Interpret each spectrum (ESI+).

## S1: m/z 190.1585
190.1585 ... 100 (precursor)
148.1117 ... 14 (C10H14N+ loss of C3H6)
149.0233 ... 8
174.1275 ... 3 (C12H16N+ loss of CH4)
146.0955 ... 1 (C10H12N+ loss of C3H8)
121.0885 ... 1
172.0873 ... 1
160.1115 ... 1 (C11H14N+ loss of C2H6)
150.0251 ... 1
148.0864 ... 1
Call: The ion is C13H20N+. (p = 1.00). Elutes at 9.1 min.

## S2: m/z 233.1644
233.1655 ... 100 (precursor)
174.1274 ... 31 (C12H16N+ loss of C2H5NO)
148.1115 ... 13 (C10H14N+ loss of C4H7NO)
162.1278 ... 8 (C11H16N+ loss of C3H5NO)
165.9038 ... 7
101.0009 ... 6
Call: C14H21N2O+; most likely C14H20N2O as [M+H]+. No structure assigned. (p = 0.90). Elutes at 9.6 min.
Possible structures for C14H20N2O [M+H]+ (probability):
- N-[1-(3-phenylpropyl)piperidin-4-ylidene]hydroxylamine, ON=C1CCN(CCCc2ccccc2)CC1 (0.07)
- N-[(4-phenylpiperidin-4-yl)methyl]acetamide, CC(=O)NCC1(c2ccccc2)CCNCC1 (0.03)
- none of these (0.90)

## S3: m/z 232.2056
232.2060 ... 100 (precursor)
174.1274 ... 10 (C12H16N+ loss of C4H10)
148.1116 ... 9 (C10H14N+ loss of C6H12)
Call: The ion is C16H26N+. (p = 1.00). Elutes at 9.5 min.

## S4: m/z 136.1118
136.1118 ... 100 (precursor)
121.0883 ... 6 (C8H11N+•)
109.0759 ... 4
95.0602 ... 2
96.0807 ... 1 (C6H10N+ loss of C3H4)
96.0682 ... 1
119.0603 ... 1
108.0807 ... 1 (C7H10N+ loss of C2H4)
94.0650 ... 1 (C6H8N+ loss of C3H6)
Call: The ion is C9H14N+. (p = 0.99). Elutes at 11.8 min.

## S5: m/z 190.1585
190.1585 ... 100 (precursor)
148.1116 ... 17 (C10H14N+ loss of C3H6)
149.0228 ... 5
174.1280 ... 1 (C12H16N+ loss of CH4)
104.0079 ... 1
107.0599 ... 1
148.0873 ... 1
160.1120 ... 1 (C11H14N+ loss of C2H6)
175.1355 ... 1
80.9475 ... 1
Call: The ion is C13H20N+. (p = 1.00). Elutes at 9.2 min.
Possible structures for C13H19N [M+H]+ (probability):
- 3,3-dimethyl-6-propan-2-yl-1,2-dihydroindole, CC(C)c1ccc2c(c1)NCC2(C)C (0.04)
- 2-methyl-8-propan-2-yl-1,2,3,4-tetrahydroquinoline, CC1CCc2cccc(C(C)C)c2N1 (0.04)
- 3,3-dimethyl-7-propan-2-yl-1,2-dihydroindole, CC(C)c1cccc2c1NCC2(C)C (0.04)
- none of these (0.88)

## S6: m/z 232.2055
232.2057 ... 100 (precursor)
174.1270 ... 14 (C12H16N+ loss of C4H10)
162.1272 ... 6 (C11H16N+ loss of C5H10)
148.1120 ... 5 (C10H14N+ loss of C6H12)
104.0079 ... 5
151.9646 ... 3
72.9197 ... 3
68.0313 ... 3
Call: The ion is C16H26N+. (p = 1.00). Elutes at 9.2 min.

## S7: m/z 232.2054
232.2057 ... 100 (precursor)
174.1278 ... 14 (C12H16N+ loss of C4H10)
148.1114 ... 7 (C10H14N+ loss of C6H12)
104.0079 ... 5
162.1275 ... 4 (C11H16N+ loss of C5H10)
84.8671 ... 3
79.0178 ... 3
142.0397 ... 3
Call: The ion is C16H26N+. (p = 1.00). Elutes at 9.4 min.

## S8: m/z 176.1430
176.1430 ... 100 (precursor)
134.0960 ... 15 (C9H12N+ loss of C3H6)
161.1193 ... 1
160.1119 ... 1 (C11H14N+ loss of CH4)
153.9360 ... 1
146.0954 ... 1 (C10H12N+ loss of C2H6)
135.9260 ... 1
168.9396 ... 1
135.0430 ... 1
Call: The ion is C12H18N+. (p = 1.00). Elutes at 8.9 min.

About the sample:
Sample origin: Rattus
Acquired on: Q Exactive
Study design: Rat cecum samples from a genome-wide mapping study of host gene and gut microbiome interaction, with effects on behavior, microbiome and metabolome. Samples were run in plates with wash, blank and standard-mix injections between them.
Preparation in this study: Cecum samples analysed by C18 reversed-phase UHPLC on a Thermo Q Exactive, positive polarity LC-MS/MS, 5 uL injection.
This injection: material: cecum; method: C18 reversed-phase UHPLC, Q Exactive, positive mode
Title: SEED - Rat Cecum
